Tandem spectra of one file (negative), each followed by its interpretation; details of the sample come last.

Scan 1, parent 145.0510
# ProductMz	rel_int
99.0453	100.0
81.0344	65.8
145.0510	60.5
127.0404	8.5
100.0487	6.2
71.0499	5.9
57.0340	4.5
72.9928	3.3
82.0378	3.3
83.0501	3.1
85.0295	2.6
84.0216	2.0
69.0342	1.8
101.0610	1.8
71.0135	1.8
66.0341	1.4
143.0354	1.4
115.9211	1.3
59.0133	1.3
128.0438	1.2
The ion is C6H9O4-.
Assigned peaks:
- 57.0340: C3H5O- (loss of C3H4O3)
- 71.0499: C4H7O- (loss of C2H2O3)
- 81.0344: C5H5O- (loss of CH2O2 + H2O)
- 99.0453: C5H7O2- (loss of CH2O2)
- 127.0404: C6H7O3- (loss of H2O)
- 145.0510: C6H9O4- precursor

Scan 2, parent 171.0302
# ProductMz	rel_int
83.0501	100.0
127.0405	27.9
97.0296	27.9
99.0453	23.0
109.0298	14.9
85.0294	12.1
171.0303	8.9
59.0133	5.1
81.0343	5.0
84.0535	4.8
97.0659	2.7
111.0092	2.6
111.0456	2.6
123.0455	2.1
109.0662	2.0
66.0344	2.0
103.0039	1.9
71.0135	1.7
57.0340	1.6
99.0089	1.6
The ion is C7H7O5-.
Assigned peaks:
- 59.0133: C2H3O2- (loss of C5H4O3)
- 81.0343: C5H5O- (loss of C2H2O4)
- 83.0501: C5H7O- (loss of C2O4)
- 85.0294: C4H5O2- (loss of C3H2O3)
- 97.0296: C5H5O2- (loss of C2H2O3)
- 99.0453: C5H7O2- (loss of C2O3)
- 109.0298: C6H5O2- (loss of CH2O3)
- 127.0405: C6H7O3- (loss of CO2)
- 171.0303: C7H7O5- precursor

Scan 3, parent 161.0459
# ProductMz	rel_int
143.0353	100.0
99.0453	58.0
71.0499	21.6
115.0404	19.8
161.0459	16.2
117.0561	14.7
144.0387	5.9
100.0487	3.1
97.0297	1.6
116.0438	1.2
The ion is C6H9O5-.
Assigned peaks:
- 71.0499: C4H7O- (loss of C2H2O4)
- 99.0453: C5H7O2- (loss of CH2O3)
- 115.0404: C5H7O3- (loss of CH2O2)
- 117.0561: C5H9O3- (loss of CO2)
- 143.0353: C6H7O4- (loss of H2O)
- 161.0459: C6H9O5- precursor

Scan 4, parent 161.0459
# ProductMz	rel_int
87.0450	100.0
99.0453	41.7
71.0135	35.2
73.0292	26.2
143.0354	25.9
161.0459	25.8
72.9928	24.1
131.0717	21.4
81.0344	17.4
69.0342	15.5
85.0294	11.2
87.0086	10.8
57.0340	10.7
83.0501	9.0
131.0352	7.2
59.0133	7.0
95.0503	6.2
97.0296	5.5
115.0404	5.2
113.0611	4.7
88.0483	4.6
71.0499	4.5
The ion is C6H9O5-.
Assigned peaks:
- 57.0340: C3H5O- (loss of C3H4O4)
- 59.0133: C2H3O2- (loss of C4H6O3)
- 69.0342: C4H5O- (loss of C2H4O4)
- 71.0135: C3H3O2- (loss of C3H6O3)
- 71.0499: C4H7O- (loss of C2H2O4)
- 72.9928: C2HO3- (loss of C4H8O2)
- 73.0292: C3H5O2- (loss of C3H4O3)
- 81.0344: C5H5O- (loss of CH4O4)
- 83.0501: C5H7O- (loss of CH2O4)
- 85.0294: C4H5O2- (loss of C2H4O3)
- 87.0086: C3H3O3- (loss of C3H6O2)
- 87.0450: C4H7O2- (loss of C2H2O3)
- 97.0296: C5H5O2- (loss of CH2O2 + H2O)
- 99.0453: C5H7O2- (loss of CH2O3)
- 115.0404: C5H7O3- (loss of CH2O2)
- 131.0352: C5H7O4- (loss of CH2O)
- 143.0354: C6H7O4- (loss of H2O)
- 161.0459: C6H9O5- precursor

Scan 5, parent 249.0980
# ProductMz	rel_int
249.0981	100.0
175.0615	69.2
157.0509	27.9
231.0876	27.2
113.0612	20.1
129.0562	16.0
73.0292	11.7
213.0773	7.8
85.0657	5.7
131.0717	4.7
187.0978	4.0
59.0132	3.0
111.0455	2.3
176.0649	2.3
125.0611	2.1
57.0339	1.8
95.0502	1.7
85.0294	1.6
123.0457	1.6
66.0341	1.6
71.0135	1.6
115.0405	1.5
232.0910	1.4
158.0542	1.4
The ion is C10H17O7-.
Assigned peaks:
- 59.0132: C2H3O2- (loss of C8H14O5)
- 73.0292: C3H5O2- (loss of C7H12O5)
- 85.0657: C5H9O- (loss of C5H8O6)
- 113.0612: C6H9O2- (loss of C4H8O5)
- 129.0562: C6H9O3- (loss of C4H8O4)
- 131.0717: C6H11O3- (loss of C4H6O4)
- 157.0509: C7H9O4- (loss of C3H8O3)
- 175.0615: C7H11O5- (loss of C3H6O2)
- 187.0978: C9H15O4- (loss of CH2O3)
- 213.0773: C10H13O5- (loss of 2 H2O)
- 231.0876: C10H15O6- (loss of H2O)
- 249.0981: C10H17O7- precursor

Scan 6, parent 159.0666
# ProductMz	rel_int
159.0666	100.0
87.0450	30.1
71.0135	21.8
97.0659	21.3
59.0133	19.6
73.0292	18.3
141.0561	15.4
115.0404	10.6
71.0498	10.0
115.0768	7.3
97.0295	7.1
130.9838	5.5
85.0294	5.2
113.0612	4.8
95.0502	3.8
The ion is C7H11O4-.
Assigned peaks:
- 59.0133: C2H3O2- (loss of C5H8O2)
- 71.0135: C3H3O2- (loss of C4H8O2)
- 71.0498: C4H7O- (loss of C3H4O3)
- 73.0292: C3H5O2- (loss of C4H6O2)
- 85.0294: C4H5O2- (loss of C3H6O2)
- 87.0450: C4H7O2- (loss of C3H4O2)
- 95.0502: C6H7O- (loss of CH2O2 + H2O)
- 97.0295: C5H5O2- (loss of C2H6O2)
- 97.0659: C6H9O- (loss of CH2O3)
- 113.0612: C6H9O2- (loss of CH2O2)
- 115.0404: C5H7O3- (loss of C2H4O)
- 115.0768: C6H11O2- (loss of CO2)
- 141.0561: C7H9O3- (loss of H2O)
- 159.0666: C7H11O4- precursor

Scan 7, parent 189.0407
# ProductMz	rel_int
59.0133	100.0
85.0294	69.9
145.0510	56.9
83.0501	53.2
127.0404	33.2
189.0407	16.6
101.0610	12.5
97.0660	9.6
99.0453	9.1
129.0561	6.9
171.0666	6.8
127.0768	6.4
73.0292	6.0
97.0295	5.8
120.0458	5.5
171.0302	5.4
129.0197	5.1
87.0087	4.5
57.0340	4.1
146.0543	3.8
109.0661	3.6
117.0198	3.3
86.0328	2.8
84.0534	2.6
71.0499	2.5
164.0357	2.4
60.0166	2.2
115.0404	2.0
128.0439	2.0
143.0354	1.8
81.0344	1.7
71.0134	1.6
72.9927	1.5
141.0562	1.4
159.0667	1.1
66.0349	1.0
Ion C7H9O6-, likely [M-H]- of C7H10O6; structure open.
Assigned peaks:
- 57.0340: C3H5O- (loss of C4H4O5)
- 59.0133: C2H3O2- (loss of C5H6O4)
- 73.0292: C3H5O2- (loss of C4H4O4)
- 83.0501: C5H7O- (loss of C2H2O5)
- 85.0294: C4H5O2- (loss of C3H4O4)
- 87.0087: C3H3O3- (loss of C4H6O3)
- 97.0295: C5H5O2- (loss of C2H4O4)
- 99.0453: C5H7O2- (loss of C2H2O4)
- 101.0610: C5H9O2- (loss of C2O4)
- 127.0404: C6H7O3- (loss of CH2O3)
- 129.0197: C5H5O4- (loss of C2H4O2)
- 145.0510: C6H9O4- (loss of CO2)
- 171.0302: C7H7O5- (loss of H2O)
- 189.0407: C7H9O6- precursor

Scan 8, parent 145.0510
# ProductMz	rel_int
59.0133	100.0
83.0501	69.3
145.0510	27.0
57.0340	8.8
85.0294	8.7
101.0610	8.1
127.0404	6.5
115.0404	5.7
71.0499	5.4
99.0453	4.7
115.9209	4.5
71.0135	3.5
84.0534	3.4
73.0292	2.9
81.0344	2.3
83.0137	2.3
The ion is C6H9O4-.
Assigned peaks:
- 57.0340: C3H5O- (loss of C3H4O3)
- 59.0133: C2H3O2- (loss of C4H6O2)
- 71.0499: C4H7O- (loss of C2H2O3)
- 83.0501: C5H7O- (loss of CH2O3)
- 85.0294: C4H5O2- (loss of C2H4O2)
- 99.0453: C5H7O2- (loss of CH2O2)
- 101.0610: C5H9O2- (loss of CO2)
- 115.0404: C5H7O3- (loss of CH2O)
- 127.0404: C6H7O3- (loss of H2O)
- 145.0510: C6H9O4- precursor

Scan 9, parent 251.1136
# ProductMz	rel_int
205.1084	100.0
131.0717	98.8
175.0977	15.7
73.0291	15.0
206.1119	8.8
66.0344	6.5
The ion is C10H19O7-.
Assigned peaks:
- 73.0291: C3H5O2- (loss of C7H14O5)
- 131.0717: C6H11O3- (loss of C4H8O4)
- 175.0977: C8H15O4- (loss of C2H4O3)
- 205.1084: C9H17O5- (loss of CH2O2)

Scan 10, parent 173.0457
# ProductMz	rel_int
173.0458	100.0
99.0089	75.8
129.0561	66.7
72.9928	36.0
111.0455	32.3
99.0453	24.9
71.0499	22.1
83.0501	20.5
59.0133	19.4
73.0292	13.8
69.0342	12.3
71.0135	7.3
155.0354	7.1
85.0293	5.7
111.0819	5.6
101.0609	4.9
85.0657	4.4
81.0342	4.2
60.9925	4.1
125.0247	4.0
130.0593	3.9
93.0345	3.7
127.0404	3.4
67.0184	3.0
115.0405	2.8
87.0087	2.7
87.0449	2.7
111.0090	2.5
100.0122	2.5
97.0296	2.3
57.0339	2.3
The ion is C7H9O5-.
Assigned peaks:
- 59.0133: C2H3O2- (loss of C5H6O3)
- 60.9925: CHO3- (loss of C6H8O2)
- 67.0184: C4H3O- (loss of C3H6O4)
- 69.0342: C4H5O- (loss of C3H4O4)
- 71.0135: C3H3O2- (loss of C4H6O3)
- 71.0499: C4H7O- (loss of C3H2O4)
- 72.9928: C2HO3- (loss of C5H8O2)
- 73.0292: C3H5O2- (loss of C4H4O3)
- 81.0342: C5H5O- (loss of C2H4O4)
- 83.0501: C5H7O- (loss of C2H2O4)
- 85.0293: C4H5O2- (loss of C3H4O3)
- 85.0657: C5H9O- (loss of C2O4)
- 93.0345: C6H5O- (loss of CH4O4)
- 99.0089: C4H3O3- (loss of C3H6O2)
- 99.0453: C5H7O2- (loss of C2H2O3)
- 101.0609: C5H9O2- (loss of C2O3)
- 111.0455: C6H7O2- (loss of CH2O3)
- 125.0247: C6H5O3- (loss of CH4O2)
- 127.0404: C6H7O3- (loss of CH2O2)
- 129.0561: C6H9O3- (loss of CO2)
- 155.0354: C7H7O4- (loss of H2O)
- 173.0458: C7H9O5- precursor

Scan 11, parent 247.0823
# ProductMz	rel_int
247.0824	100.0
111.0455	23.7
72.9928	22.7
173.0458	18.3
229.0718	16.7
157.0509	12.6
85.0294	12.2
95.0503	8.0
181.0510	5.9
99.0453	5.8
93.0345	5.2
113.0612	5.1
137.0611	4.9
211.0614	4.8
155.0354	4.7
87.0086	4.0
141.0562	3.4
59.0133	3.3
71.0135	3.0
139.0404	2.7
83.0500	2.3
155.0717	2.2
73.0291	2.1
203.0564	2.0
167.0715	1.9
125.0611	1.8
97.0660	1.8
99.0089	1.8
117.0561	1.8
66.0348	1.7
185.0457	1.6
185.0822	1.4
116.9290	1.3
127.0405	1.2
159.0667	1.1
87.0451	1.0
The ion is C10H15O7-.
Assigned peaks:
- 59.0133: C2H3O2- (loss of C8H12O5)
- 71.0135: C3H3O2- (loss of C7H12O5)
- 72.9928: C2HO3- (loss of C8H14O4)
- 73.0291: C3H5O2- (loss of C7H10O5)
- 83.0500: C5H7O- (loss of C5H8O6)
- 85.0294: C4H5O2- (loss of C6H10O5)
- 87.0086: C3H3O3- (loss of C7H12O4)
- 87.0451: C4H7O2- (loss of C6H8O5)
- 93.0345: C6H5O- (loss of C4H10O6)
- 95.0503: C6H7O- (loss of C4H8O6)
- 97.0660: C6H9O- (loss of C4H6O6)
- 99.0089: C4H3O3- (loss of C6H12O4)
- 99.0453: C5H7O2- (loss of C5H8O5)
- 111.0455: C6H7O2- (loss of C4H8O5)
- 113.0612: C6H9O2- (loss of C4H6O5)
- 117.0561: C5H9O3- (loss of C5H6O4)
- 127.0405: C6H7O3- (loss of C4H8O4)
- 137.0611: C8H9O2- (loss of C2H6O5)
- 139.0404: C7H7O3- (loss of C3H8O4)
- 141.0562: C7H9O3- (loss of C3H6O4)
- 155.0354: C7H7O4- (loss of C3H8O3)
- 155.0717: C8H11O3- (loss of C2H4O4)
- 157.0509: C7H9O4- (loss of C3H6O3)
- 159.0667: C7H11O4- (loss of C3H4O3)
- 167.0715: C9H11O3- (loss of CH4O4)
- 173.0458: C7H9O5- (loss of C3H6O2)
- 181.0510: C9H9O4- (loss of CH6O3)
- 185.0457: C8H9O5- (loss of C2H6O2)
- 185.0822: C9H13O4- (loss of CH2O3)
- 203.0564: C8H11O6- (loss of C2H4O)
- 211.0614: C10H11O5- (loss of 2 H2O)
- 229.0718: C10H13O6- (loss of H2O)
- 247.0824: C10H15O7- precursor

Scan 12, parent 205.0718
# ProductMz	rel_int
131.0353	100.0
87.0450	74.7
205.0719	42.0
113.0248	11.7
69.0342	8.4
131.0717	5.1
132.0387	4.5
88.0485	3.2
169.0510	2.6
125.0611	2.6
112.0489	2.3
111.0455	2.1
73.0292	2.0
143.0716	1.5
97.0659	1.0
The ion is C8H13O6-.
Assigned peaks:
- 69.0342: C4H5O- (loss of C4H8O5)
- 87.0450: C4H7O2- (loss of C4H6O4)
- 113.0248: C5H5O3- (loss of C3H8O3)
- 131.0353: C5H7O4- (loss of C3H6O2)
- 131.0717: C6H11O3- (loss of C2H2O3)
- 205.0719: C8H13O6- precursor

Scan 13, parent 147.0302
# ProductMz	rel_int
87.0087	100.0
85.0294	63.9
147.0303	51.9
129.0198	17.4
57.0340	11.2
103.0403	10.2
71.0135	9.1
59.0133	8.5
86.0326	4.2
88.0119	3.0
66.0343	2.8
The ion is C5H7O5-.
Assigned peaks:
- 57.0340: C3H5O- (loss of C2H2O4)
- 59.0133: C2H3O2- (loss of C3H4O3)
- 71.0135: C3H3O2- (loss of C2H4O3)
- 85.0294: C4H5O2- (loss of CH2O3)
- 87.0087: C3H3O3- (loss of C2H4O2)
- 103.0403: C4H7O3- (loss of CO2)
- 129.0198: C5H5O4- (loss of H2O)
- 147.0303: C5H7O5- precursor

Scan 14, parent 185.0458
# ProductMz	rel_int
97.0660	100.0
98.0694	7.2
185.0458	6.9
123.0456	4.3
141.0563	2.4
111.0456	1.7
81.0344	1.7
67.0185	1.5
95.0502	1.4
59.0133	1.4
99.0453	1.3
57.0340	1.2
The ion is C8H9O5-.
Assigned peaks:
- 97.0660: C6H9O- (loss of C2O4)
- 123.0456: C7H7O2- (loss of CH2O3)
- 185.0458: C8H9O5- precursor

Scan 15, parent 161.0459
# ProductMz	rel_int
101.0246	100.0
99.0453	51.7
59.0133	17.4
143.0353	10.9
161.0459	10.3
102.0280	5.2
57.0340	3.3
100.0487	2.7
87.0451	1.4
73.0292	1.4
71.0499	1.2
The ion is C6H9O5-.
Assigned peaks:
- 59.0133: C2H3O2- (loss of C4H6O3)
- 99.0453: C5H7O2- (loss of CH2O3)
- 101.0246: C4H5O3- (loss of C2H4O2)
- 143.0353: C6H7O4- (loss of H2O)
- 161.0459: C6H9O5- precursor

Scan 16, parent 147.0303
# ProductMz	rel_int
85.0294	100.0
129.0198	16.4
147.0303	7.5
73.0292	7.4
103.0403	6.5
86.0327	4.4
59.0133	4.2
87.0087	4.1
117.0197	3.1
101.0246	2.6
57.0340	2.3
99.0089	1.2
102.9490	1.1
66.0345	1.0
The ion is C5H7O5-.
Assigned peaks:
- 59.0133: C2H3O2- (loss of C3H4O3)
- 73.0292: C3H5O2- (loss of C2H2O3)
- 85.0294: C4H5O2- (loss of CH2O3)
- 87.0087: C3H3O3- (loss of C2H4O2)
- 103.0403: C4H7O3- (loss of CO2)
- 129.0198: C5H5O4- (loss of H2O)
- 147.0303: C5H7O5- precursor

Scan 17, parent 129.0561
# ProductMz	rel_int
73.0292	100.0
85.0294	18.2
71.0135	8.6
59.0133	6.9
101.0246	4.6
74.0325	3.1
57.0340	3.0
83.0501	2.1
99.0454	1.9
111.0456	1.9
Ion C6H9O3-, likely [M-H]- of C6H10O3; structure open.
Chance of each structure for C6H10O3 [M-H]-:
- 4,5-dihydroxyhex-1-en-3-one, C=CC(=O)C(O)C(C)O 29%
- 2-hydroxy-2-methylpentanedial, CC(O)(C=O)CCC=O 19%
- 5-hydroxy-4-oxohexanal, CC(O)C(=O)CCC=O 16%
- 4,4-dihydroxyhex-1-en-3-one, C=CC(=O)C(O)(O)CC 9%
- other 27%
Assigned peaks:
- 59.0133: C2H3O2- (loss of C4H6O)
- 71.0135: C3H3O2- (loss of C3H6O)
- 73.0292: C3H5O2- (loss of C3H4O)
- 85.0294: C4H5O2- (loss of C2H4O)
- 101.0246: C4H5O3- (loss of C2H4)

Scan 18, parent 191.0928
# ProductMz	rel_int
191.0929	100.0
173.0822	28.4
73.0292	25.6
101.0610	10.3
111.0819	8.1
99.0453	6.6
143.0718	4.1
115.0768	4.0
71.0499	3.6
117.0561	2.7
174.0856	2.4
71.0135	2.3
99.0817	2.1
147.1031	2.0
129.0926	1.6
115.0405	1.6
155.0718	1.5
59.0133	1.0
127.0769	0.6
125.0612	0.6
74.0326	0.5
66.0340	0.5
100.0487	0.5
Ion C8H15O5-, likely [M-H]- of C8H16O5; structure open.
Assigned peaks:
- 71.0135: C3H3O2- (loss of C5H12O3)
- 71.0499: C4H7O- (loss of C4H8O4)
- 73.0292: C3H5O2- (loss of C5H10O3)
- 99.0453: C5H7O2- (loss of C3H8O3)
- 99.0817: C6H11O- (loss of C2H4O4)
- 101.0610: C5H9O2- (loss of C3H6O3)
- 111.0819: C7H11O- (loss of CH4O4)
- 115.0405: C5H7O3- (loss of C3H8O2)
- 115.0768: C6H11O2- (loss of C2H4O3)
- 117.0561: C5H9O3- (loss of C3H6O2)
- 129.0926: C7H13O2- (loss of CH2O3)
- 143.0718: C7H11O3- (loss of CH4O2)
- 147.1031: C7H15O3- (loss of CO2)
- 155.0718: C8H11O3- (loss of 2 H2O)
- 173.0822: C8H13O4- (loss of H2O)
- 191.0929: C8H15O5- precursor
